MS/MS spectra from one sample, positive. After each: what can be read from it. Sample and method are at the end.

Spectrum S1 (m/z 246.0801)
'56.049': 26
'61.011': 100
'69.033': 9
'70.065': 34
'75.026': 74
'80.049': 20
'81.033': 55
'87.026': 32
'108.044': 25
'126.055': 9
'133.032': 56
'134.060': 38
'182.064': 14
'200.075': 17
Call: The ion is C10H16NO4S+. Class: Carboxylic acids and derivatives. Confidence 0.98. Observed at 58 s.
Annotated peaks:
200.075: C9H14NO2S+ (CH2O2 lost)
182.064: C9H12NOS+ (CH2O2 + H2O lost)
134.060: C8H8NO+
133.032: C5H9O2S+
126.055: C6H8NO2+
108.044: C6H6NO+
87.026: C4H7S+
81.033: C5H5O+
80.049: C5H6N+
75.026: C3H7S+
70.065: C4H8N+
69.033: C4H5O+
61.011: C2H5S+
56.049: C3H6N+

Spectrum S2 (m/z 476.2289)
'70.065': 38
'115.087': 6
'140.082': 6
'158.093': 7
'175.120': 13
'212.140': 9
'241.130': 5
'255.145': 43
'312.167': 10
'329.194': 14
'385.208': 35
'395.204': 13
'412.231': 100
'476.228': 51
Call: Likely formula C18H33N7O6S ([M+H]+, ion C18H34N7O6S+). Confidence 1.00. Observed at 63 s.
Annotated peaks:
476.228: C18H34N7O6S+ (precursor)
412.231: C17H30N7O5+ (CH4OS lost)
395.204: C17H27N6O5+ (CH7NOS lost)
385.208: C17H29N4O6+ (CH5N3S lost)
329.194: C13H25N6O4+
312.167: C13H22N5O4+
255.145: C11H19N4O3+
241.130: C10H17N4O3+
212.140: C10H18N3O2+
175.120: C6H15N4O2+
158.093: C6H12N3O2+
140.082: C6H10N3O+
115.087: C5H11N2O+
70.065: C4H8N+

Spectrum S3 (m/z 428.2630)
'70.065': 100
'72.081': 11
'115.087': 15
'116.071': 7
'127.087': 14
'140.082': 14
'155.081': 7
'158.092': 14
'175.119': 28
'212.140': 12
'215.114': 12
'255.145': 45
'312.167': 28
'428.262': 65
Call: Likely formula C18H33N7O5 ([M+H]+, ion C18H34N7O5+). Class: Polypeptides. Confidence 0.96. Observed at 80 s.
Annotated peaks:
428.262: C18H34N7O5+ (precursor)
312.167: C13H22N5O4+
255.145: C11H19N4O3+
215.114: C8H15N4O3+
212.140: C10H18N3O2+
175.119: C6H15N4O2+
158.092: C6H12N3O2+
155.081: C7H11N2O2+
140.082: C6H10N3O+
127.087: C6H11N2O+
116.071: C5H10NO2+
115.087: C5H11N2O+
72.081: C4H10N+
70.065: C4H8N+

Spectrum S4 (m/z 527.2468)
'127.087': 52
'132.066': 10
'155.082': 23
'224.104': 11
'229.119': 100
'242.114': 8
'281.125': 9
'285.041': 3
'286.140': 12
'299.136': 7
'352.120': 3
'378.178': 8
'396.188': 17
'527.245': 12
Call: Likely formula C22H34N6O9 ([M+H]+, ion C22H35N6O9+). Confidence 0.95. Observed at 74 s.
Possible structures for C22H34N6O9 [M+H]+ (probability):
NCC(=O)N1CCCC1C(=O)NC(CO)C(=O)NCC(=O)N1CCCC1C(=O)N1CC(O)CC1C(=O)O (in silico) 0.11
none of these 0.89
Annotated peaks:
527.245: C22H35N6O9+ (precursor)
396.188: C17H26N5O6+
299.136: C12H19N4O5+
286.140: C12H20N3O5+
281.125: C12H17N4O4+
242.114: C10H16N3O4+
229.119: C10H17N2O4+
224.104: C10H14N3O3+
155.082: C7H11N2O2+
132.066: C5H10NO3+
127.087: C6H11N2O+

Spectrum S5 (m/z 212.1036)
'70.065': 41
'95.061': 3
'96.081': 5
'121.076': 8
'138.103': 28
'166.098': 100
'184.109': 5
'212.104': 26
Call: Likely formula C9H13N3O3 ([M+H]+, ion C9H14N3O3+). Class: Carboxylic acids and derivatives. Confidence 0.91. Observed at 80 s.
Annotated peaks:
212.104: C9H14N3O3+ (precursor)
184.109: C8H14N3O2+ (CO lost)
166.098: C8H12N3O+ (CH2O2 lost)
138.103: C7H12N3+ (C2H2O3 lost)
121.076: C7H9N2+ (C2H5NO3 lost)
96.081: C6H10N+
70.065: C4H8N+

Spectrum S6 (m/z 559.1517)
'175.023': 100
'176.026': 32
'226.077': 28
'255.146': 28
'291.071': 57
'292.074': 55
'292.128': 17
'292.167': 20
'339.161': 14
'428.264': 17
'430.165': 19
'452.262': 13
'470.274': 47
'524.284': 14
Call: No confident match or formula. Observed at 78 s.

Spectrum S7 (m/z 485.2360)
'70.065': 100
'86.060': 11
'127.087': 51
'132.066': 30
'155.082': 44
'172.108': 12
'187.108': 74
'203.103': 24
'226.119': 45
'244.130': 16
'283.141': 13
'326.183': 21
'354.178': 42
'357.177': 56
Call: Likely formula C20H32N6O8 ([M+H]+, ion C20H33N6O8+). Confidence 0.93. Observed at 73 s.
Annotated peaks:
357.177: C15H25N4O6+
354.178: C15H24N5O5+
326.183: C14H24N5O4+
283.141: C12H19N4O4+
244.130: C10H18N3O4+
226.119: C10H16N3O3+
203.103: C8H15N2O4+
187.108: C8H15N2O3+
172.108: C7H14N3O2+
155.082: C7H11N2O2+
132.066: C5H10NO3+
127.087: C6H11N2O+
86.060: C4H8NO+
70.065: C4H8N+

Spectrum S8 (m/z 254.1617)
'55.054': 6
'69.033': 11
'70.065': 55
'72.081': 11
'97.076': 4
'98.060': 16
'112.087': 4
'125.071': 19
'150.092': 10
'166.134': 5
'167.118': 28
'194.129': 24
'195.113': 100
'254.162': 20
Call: The ion is C11H20N5O2+. Class: Carboxylic acids and derivatives. Confidence 1.00. Observed at 68 s.
Annotated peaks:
254.162: C11H20N5O2+ (precursor)
195.113: C10H15N2O2+ (CH5N3 lost)
194.129: C10H16N3O+ (CH4N2O lost)
167.118: C9H15N2O+ (C2H5N3O lost)
166.134: C9H16N3+ (C2H4N2O2 lost)
150.092: C9H12NO+
125.071: C6H9N2O+
98.060: C5H8NO+
97.076: C5H9N2+
72.081: C4H10N+
70.065: C4H8N+
69.033: C4H5O+
55.054: C4H7+

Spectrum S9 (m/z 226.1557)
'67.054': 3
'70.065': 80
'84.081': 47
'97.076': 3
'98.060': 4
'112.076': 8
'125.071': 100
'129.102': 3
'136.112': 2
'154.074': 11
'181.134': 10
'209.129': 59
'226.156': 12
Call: The ion is C11H20N3O2+. Class: Carboxylic acids and derivatives. May be an in-source fragment. Confidence 0.99. Observed at 67 s.
Annotated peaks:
226.156: C11H20N3O2+ (precursor)
209.129: C11H17N2O2+ (NH3 lost)
181.134: C10H17N2O+ (CH3NO lost)
154.074: C7H10N2O2+•
125.071: C6H9N2O+
112.076: C6H10NO+
84.081: C5H10N+
70.065: C4H8N+

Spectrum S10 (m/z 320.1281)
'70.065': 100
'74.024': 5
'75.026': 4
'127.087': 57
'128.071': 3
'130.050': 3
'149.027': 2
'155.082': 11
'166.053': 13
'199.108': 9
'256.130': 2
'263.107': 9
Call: Likely formula C12H21N3O5S ([M+H]+, ion C12H22N3O5S+). Class: Polypeptides. Confidence 1.00. Observed at 64 s.
Possible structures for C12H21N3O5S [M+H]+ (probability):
CS(=O)CCC(NC(=O)C1CCCN1C(=O)CN)C(=O)O (in silico) 0.22
none of these 0.78
Annotated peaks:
263.107: C10H19N2O4S+ (C2H3NO lost)
199.108: C9H15N2O3+
166.053: C5H12NO3S+
155.082: C7H11N2O2+
127.087: C6H11N2O+
74.024: C2H4NO2+
70.065: C4H8N+

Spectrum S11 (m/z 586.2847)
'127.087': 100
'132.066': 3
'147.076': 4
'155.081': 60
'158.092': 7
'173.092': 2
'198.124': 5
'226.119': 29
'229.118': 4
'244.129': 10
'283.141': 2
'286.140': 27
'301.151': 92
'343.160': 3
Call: The ion is C24H40N7O10+. Confidence 0.98. Observed at 65 s.
Annotated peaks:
301.151: C12H21N4O5+
244.129: C10H18N3O4+
226.119: C10H16N3O3+
198.124: C9H16N3O2+
158.092: C6H12N3O2+
155.081: C7H11N2O2+
147.076: C5H11N2O3+
127.087: C6H11N2O+

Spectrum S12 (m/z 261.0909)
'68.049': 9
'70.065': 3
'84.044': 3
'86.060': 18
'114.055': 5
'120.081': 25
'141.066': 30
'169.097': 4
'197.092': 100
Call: Likely formula C10H16N2O4S ([M+H]+, ion C10H17N2O4S+). Class: Carboxylic acids and derivatives. Confidence 0.99. Observed at 67 s.
Annotated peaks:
197.092: C9H13N2O3+ (CH4OS lost)
169.097: C8H13N2O2+ (C2H4O2S lost)
141.066: C6H9N2O2+
120.081: C8H10N+
114.055: C5H8NO2+
86.060: C4H8NO+
68.049: C4H6N+

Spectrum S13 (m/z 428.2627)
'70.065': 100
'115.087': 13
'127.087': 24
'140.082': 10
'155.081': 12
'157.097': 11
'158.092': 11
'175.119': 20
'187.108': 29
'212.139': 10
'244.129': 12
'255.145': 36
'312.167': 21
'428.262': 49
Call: Likely formula C18H33N7O5 ([M+H]+, ion C18H34N7O5+). Class: Polypeptides. Confidence 0.94. Observed at 73 s.
Possible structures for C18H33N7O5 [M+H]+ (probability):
CC(C)C(N)C(=O)NCC(=O)N1CCCC1C(=O)NC(CCCNC(=N)N)C(=O)O (in silico) 0.11
none of these 0.89
Annotated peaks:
428.262: C18H34N7O5+ (precursor)
312.167: C13H22N5O4+
255.145: C11H19N4O3+
244.129: C10H18N3O4+
212.139: C10H18N3O2+
187.108: C8H15N2O3+
175.119: C6H15N4O2+
158.092: C6H12N3O2+
157.097: C7H13N2O2+
155.081: C7H11N2O2+
140.082: C6H10N3O+
127.087: C6H11N2O+
115.087: C5H11N2O+
70.065: C4H8N+

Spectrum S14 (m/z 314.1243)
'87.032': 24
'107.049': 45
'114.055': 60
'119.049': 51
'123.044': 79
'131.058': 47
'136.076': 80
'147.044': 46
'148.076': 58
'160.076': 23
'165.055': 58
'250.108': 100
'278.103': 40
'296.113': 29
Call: Likely formula C14H19NO7 ([M+H]+, ion C14H20NO7+). Class: Carboxylic acids and derivatives. Confidence 0.98. Observed at 67 s.
Possible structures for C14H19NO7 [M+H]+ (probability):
O=C(O)C(Cc1ccc(O)cc1)NCC1(O)OCC(O)C1O (in silico) 0.14
O=C(O)C(Cc1ccc(O)cc1)NCC(=O)C(O)C(O)CO (in silico) 0.07
none of these 0.79
Annotated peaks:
296.113: C14H18NO6+ (H2O lost)
278.103: C14H16NO5+ (2 H2O lost)
250.108: C13H16NO4+ (CH2O2 + H2O lost)
165.055: C9H9O3+
160.076: C10H10NO+
148.076: C9H10NO+
147.044: C9H7O2+
136.076: C8H10NO+
123.044: C7H7O2+
119.049: C8H7O+
114.055: C5H8NO2+
107.049: C7H7O+

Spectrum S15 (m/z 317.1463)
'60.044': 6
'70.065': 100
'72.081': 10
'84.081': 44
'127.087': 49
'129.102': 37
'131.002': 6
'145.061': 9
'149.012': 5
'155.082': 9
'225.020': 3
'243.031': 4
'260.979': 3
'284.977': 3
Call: Likely formula C12H20N4O6 ([M+H]+, ion C12H21N4O6+). Class: Polypeptides. Confidence 0.96. Observed at 63 s.
Possible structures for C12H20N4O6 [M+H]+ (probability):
NCC(=O)N1CCCC1C(=O)NC(CO)C(=O)NCC(=O)O (in silico) 0.14
none of these 0.86
Annotated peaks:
155.082: C7H11N2O2+
145.061: C5H9N2O3+
129.102: C6H13N2O+
127.087: C6H11N2O+
84.081: C5H10N+
72.081: C4H10N+
70.065: C4H8N+
60.044: C2H6NO+

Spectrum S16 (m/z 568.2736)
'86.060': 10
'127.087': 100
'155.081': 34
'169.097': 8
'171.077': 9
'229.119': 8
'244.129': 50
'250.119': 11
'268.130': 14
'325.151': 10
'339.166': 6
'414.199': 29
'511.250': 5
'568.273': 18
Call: Likely formula C24H37N7O9 ([M+H]+, ion C24H38N7O9+). Confidence 0.94. Observed at 76 s.
Annotated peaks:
568.273: C24H38N7O9+ (precursor)
511.250: C22H35N6O8+ (C2H3NO lost)
414.199: C17H28N5O7+
250.119: C12H16N3O3+
244.129: C10H18N3O4+
229.119: C10H17N2O4+
171.077: C7H11N2O3+
169.097: C8H13N2O2+
155.081: C7H11N2O2+
127.087: C6H11N2O+
86.060: C4H8NO+

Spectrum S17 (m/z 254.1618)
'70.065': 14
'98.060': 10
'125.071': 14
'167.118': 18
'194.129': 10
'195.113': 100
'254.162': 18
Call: The ion is C11H20N5O2+. Confidence 1.00. Observed at 75 s.
Annotated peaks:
254.162: C11H20N5O2+ (precursor)
195.113: C10H15N2O2+ (CH5N3 lost)
194.129: C10H16N3O+ (CH4N2O lost)
167.118: C9H15N2O+ (C2H5N3O lost)
125.071: C6H9N2O+
98.060: C5H8NO+
70.065: C4H8N+

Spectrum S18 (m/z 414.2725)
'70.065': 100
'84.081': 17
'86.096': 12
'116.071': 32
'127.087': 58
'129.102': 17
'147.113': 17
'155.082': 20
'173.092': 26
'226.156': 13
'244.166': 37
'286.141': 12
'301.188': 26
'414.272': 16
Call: Likely formula C19H35N5O5 ([M+H]+, ion C19H36N5O5+). Confidence 0.98. Observed at 79 s.
Annotated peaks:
414.272: C19H36N5O5+ (precursor)
301.188: C13H25N4O4+
286.141: C12H20N3O5+
244.166: C11H22N3O3+
226.156: C11H20N3O2+
173.092: C7H13N2O3+
155.082: C7H11N2O2+
147.113: C6H15N2O2+
129.102: C6H13N2O+
127.087: C6H11N2O+
116.071: C5H10NO2+
86.096: C5H12N+
84.081: C5H10N+
70.065: C4H8N+

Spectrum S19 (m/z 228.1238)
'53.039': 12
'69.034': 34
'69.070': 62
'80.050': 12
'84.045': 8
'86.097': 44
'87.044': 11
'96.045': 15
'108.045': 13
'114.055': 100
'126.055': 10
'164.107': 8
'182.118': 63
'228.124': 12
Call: The ion is C11H18NO4+. Confidence 0.99. Observed at 79 s.
Annotated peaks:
228.124: C11H18NO4+ (precursor)
182.118: C10H16NO2+ (CH2O2 lost)
164.107: C10H14NO+ (CH2O2 + H2O lost)
126.055: C6H8NO2+
114.055: C5H8NO2+
108.045: C6H6NO+
96.045: C5H6NO+
87.044: C4H7O2+
86.097: C5H12N+
84.045: C4H6NO+
80.050: C5H6N+
69.070: C5H9+
69.034: C4H5O+
53.039: C4H5+

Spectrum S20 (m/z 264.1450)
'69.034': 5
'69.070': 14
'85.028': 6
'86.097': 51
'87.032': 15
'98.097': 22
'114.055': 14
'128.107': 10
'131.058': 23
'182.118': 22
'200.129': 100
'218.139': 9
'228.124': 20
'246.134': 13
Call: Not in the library, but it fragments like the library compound (CC(C)(C)C(N)C(=O)OCC(=O)C(O)C(O)C(O)CO) offset by -30.0106 = -CH2O. That gives C11H21NO6 ([M+H]+). The formula is firmer than the structure. Observed at 79 s.
Annotated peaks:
246.134: C11H20NO5+ (H2O lost)
228.124: C11H18NO4+ (2 H2O lost)
218.139: C10H20NO4+ (CH2O2 lost)
200.129: C10H18NO3+ (CH2O2 + H2O lost)
182.118: C10H16NO2+ (CH6O4 lost)
128.107: C7H14NO+
98.097: C6H12N+
86.097: C5H12N+
85.028: C4H5O2+
69.070: C5H9+

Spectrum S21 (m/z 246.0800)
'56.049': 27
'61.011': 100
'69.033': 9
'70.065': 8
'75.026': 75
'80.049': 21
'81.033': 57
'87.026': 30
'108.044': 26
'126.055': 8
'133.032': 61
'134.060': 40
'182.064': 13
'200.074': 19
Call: The ion is C10H16NO4S+. Class: Carboxylic acids and derivatives. Confidence 0.98. Observed at 68 s.
Annotated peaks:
200.074: C9H14NO2S+ (CH2O2 lost)
182.064: C9H12NOS+ (CH2O2 + H2O lost)
134.060: C8H8NO+
133.032: C5H9O2S+
126.055: C6H8NO2+
108.044: C6H6NO+
87.026: C4H7S+
81.033: C5H5O+
80.049: C5H6N+
75.026: C3H7S+
70.065: C4H8N+
69.033: C4H5O+
61.011: C2H5S+
56.049: C3H6N+

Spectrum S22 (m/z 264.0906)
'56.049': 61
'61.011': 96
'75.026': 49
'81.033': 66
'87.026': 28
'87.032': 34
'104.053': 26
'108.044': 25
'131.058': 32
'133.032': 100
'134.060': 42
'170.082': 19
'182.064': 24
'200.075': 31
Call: Likely formula C10H17NO5S ([M+H]+, ion C10H18NO5S+). Class: Carboxylic acids and derivatives. Confidence 0.96. Observed at 61 s.
Annotated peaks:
200.075: C9H14NO2S+ (CH2O2 + H2O lost)
182.064: C9H12NOS+ (CH6O4 lost)
170.082: C8H12NO3+ (C2H6O2S lost)
134.060: C8H8NO+
133.032: C5H9O2S+
108.044: C6H6NO+
104.053: C4H10NS+
87.026: C4H7S+
81.033: C5H5O+
75.026: C3H7S+
61.011: C2H5S+
56.049: C3H6N+

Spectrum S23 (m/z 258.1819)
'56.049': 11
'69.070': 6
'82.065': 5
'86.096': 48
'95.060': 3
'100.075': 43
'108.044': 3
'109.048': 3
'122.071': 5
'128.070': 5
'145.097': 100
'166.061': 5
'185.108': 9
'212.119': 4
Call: Likely formula C12H23N3O3 ([M+H]+, ion C12H24N3O3+). Class: Carboxylic acids and derivatives. Confidence 0.96. Observed at 74 s.
Annotated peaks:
145.097: C6H13N2O2+
128.070: C6H10NO2+
122.071: C6H8N3+
100.075: C5H10NO+
86.096: C5H12N+
82.065: C5H8N+
69.070: C5H9+
56.049: C3H6N+

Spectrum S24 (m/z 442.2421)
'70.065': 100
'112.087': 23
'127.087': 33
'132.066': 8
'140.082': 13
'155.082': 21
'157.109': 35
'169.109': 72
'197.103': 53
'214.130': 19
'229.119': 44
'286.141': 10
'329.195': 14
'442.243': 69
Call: Likely formula C18H31N7O6 ([M+H]+, ion C18H32N7O6+). Class: Polypeptides. Confidence 0.99. Observed at 61 s.
Annotated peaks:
442.243: C18H32N7O6+ (precursor)
214.130: C8H16N5O2+
197.103: C8H13N4O2+
169.109: C7H13N4O+
157.109: C6H13N4O+
155.082: C7H11N2O2+
140.082: C6H10N3O+
132.066: C5H10NO3+
127.087: C6H11N2O+
112.087: C5H10N3+
70.065: C4H8N+

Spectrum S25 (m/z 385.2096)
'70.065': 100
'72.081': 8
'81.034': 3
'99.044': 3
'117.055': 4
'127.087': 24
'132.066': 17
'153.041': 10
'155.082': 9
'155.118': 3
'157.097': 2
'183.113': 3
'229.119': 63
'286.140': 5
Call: Likely formula C17H28N4O6 ([M+H]+, ion C17H29N4O6+). Confidence 0.98. Observed at 77 s.
Possible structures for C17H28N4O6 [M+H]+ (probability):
CC(C)C(N)C(=O)NCC(=O)N1CCCC1C(=O)N1CC(O)CC1C(=O)O (in silico) 0.19
none of these 0.81
Annotated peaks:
286.140: C12H20N3O5+ (C5H9NO lost)
229.119: C10H17N2O4+
155.082: C7H11N2O2+
153.041: C5H5N4O2+
132.066: C5H10NO3+
127.087: C6H11N2O+
117.055: C5H9O3+
72.081: C4H10N+
70.065: C4H8N+

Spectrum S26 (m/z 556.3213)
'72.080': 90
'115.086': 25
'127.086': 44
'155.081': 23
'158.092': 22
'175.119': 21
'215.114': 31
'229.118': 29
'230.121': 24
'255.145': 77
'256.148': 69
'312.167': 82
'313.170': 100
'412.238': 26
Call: Likely formula C23H41N9O7 ([M+H]+, ion C23H42N9O7+). Class: Polypeptides. Confidence 0.96. Observed at 79 s.
Annotated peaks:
312.167: C13H22N5O4+
255.145: C11H19N4O3+
229.118: C10H17N2O4+
215.114: C8H15N4O3+
175.119: C6H15N4O2+
158.092: C6H12N3O2+
155.081: C7H11N2O2+
127.086: C6H11N2O+
115.086: C5H11N2O+
72.080: C4H10N+

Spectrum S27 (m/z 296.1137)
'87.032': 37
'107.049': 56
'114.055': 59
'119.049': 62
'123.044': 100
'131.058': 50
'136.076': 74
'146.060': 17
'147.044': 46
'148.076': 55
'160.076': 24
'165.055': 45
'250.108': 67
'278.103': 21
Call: The ion is C14H18NO6+. Class: Carboxylic acids and derivatives. Confidence 0.99. Observed at 68 s.
Annotated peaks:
278.103: C14H16NO5+ (H2O lost)
250.108: C13H16NO4+ (CH2O2 lost)
165.055: C9H9O3+
160.076: C10H10NO+
148.076: C9H10NO+
147.044: C9H7O2+
146.060: C9H8NO+
136.076: C8H10NO+
123.044: C7H7O2+
119.049: C8H7O+
114.055: C5H8NO2+
107.049: C7H7O+

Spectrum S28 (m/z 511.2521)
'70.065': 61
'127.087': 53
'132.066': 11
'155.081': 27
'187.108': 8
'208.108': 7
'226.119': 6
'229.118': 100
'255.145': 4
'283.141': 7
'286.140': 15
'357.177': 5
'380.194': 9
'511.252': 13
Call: Likely formula C22H34N6O8 ([M+H]+, ion C22H35N6O8+). Class: Polypeptides. Confidence 0.98. Observed at 81 s.
Possible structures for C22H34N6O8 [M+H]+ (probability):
CC(NC(=O)C1CCCN1C(=O)CN)C(=O)NCC(=O)N1CCCC1C(=O)N1CC(O)CC1C(=O)O (in silico) 0.11
none of these 0.89
Annotated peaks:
511.252: C22H35N6O8+ (precursor)
380.194: C17H26N5O5+
357.177: C15H25N4O6+
286.140: C12H20N3O5+
283.141: C12H19N4O4+
229.118: C10H17N2O4+
226.119: C10H16N3O3+
208.108: C10H14N3O2+
187.108: C8H15N2O3+
155.081: C7H11N2O2+
132.066: C5H10NO3+
127.087: C6H11N2O+
70.065: C4H8N+

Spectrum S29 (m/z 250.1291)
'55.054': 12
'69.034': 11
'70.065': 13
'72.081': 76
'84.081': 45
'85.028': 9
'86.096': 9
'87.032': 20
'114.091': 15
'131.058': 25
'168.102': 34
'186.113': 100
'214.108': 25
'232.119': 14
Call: Likely formula C10H19NO6 ([M+H]+, ion C10H20NO6+). Class: Carboxylic acids and derivatives. Confidence 0.89. Observed at 67 s.
Possible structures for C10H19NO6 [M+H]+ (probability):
CC(C)C(NCC(=O)C(O)C(O)CO)C(=O)O 0.09
CC(C)C(NCC1(O)OCC(O)C1O)C(=O)O (in silico) 0.06
none of these 0.85
Annotated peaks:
232.119: C10H18NO5+ (H2O lost)
214.108: C10H16NO4+ (2 H2O lost)
186.113: C9H16NO3+ (CH2O2 + H2O lost)
168.102: C9H14NO2+ (CH6O4 lost)
114.091: C6H12NO+
86.096: C5H12N+
85.028: C4H5O2+
84.081: C5H10N+
72.081: C4H10N+
70.065: C4H8N+
69.034: C4H5O+
55.054: C4H7+

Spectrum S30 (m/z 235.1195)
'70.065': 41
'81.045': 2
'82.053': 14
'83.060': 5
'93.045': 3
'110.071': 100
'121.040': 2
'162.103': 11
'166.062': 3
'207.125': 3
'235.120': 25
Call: Cyclo(his-pro), C11H14N4O2, [M+H]+, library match (level 2). SMILES O=C1NC(Cc2cnc[nH]2)C(=O)N2CCCC12. Compound class: Organic acids and derivatives > Carboxylic acids and derivatives. Observed at 66 s.
Annotated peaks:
235.120: C11H15N4O2+ (precursor)
207.125: C10H15N4O+ (CO lost)
166.062: C7H8N3O2+ (C4H7N lost)
162.103: C9H12N3+ (C2H3NO2 lost)
121.040: C6H5N2O+
110.071: C5H8N3+
93.045: C5H5N2+
83.060: C4H7N2+
81.045: C4H5N2+
70.065: C4H8N+

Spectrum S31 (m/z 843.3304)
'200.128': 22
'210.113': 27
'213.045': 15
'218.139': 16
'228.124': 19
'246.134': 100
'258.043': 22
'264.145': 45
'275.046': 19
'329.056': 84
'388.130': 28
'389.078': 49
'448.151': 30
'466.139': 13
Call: No confident match or formula. Observed at 81 s.

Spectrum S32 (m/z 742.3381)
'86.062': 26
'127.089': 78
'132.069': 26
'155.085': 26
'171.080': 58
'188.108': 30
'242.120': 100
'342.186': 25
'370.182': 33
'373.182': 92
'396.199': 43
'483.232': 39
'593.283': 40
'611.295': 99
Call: No confident match or formula. Observed at 76 s.

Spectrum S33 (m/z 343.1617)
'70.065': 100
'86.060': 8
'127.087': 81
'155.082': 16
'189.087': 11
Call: Likely formula C14H22N4O6 ([M+H]+, ion C14H23N4O6+). Class: Carboxylic acids and derivatives. Confidence 1.00. Observed at 63 s.
Possible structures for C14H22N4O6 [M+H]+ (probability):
NCC(=O)N1CCCC1C(=O)N1CC(O)CC1C(=O)NCC(=O)O (in silico) 0.20
none of these 0.80
Annotated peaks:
189.087: C7H13N2O4+
155.082: C7H11N2O2+
127.087: C6H11N2O+
86.060: C4H8NO+
70.065: C4H8N+

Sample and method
Organism or sample type: Burkholderia
Instrument: Orbitrap ID-X
Preparation in this study: Culture extracts made by butanol extraction, XAD resin adsorption or methanol pellet extraction; non-targeted LC-MS/MS on an Orbitrap ID-X.
Method: Orbitrap ID-X LC-MS/MS
Extract: butanol
Medium: 2S4G
Study: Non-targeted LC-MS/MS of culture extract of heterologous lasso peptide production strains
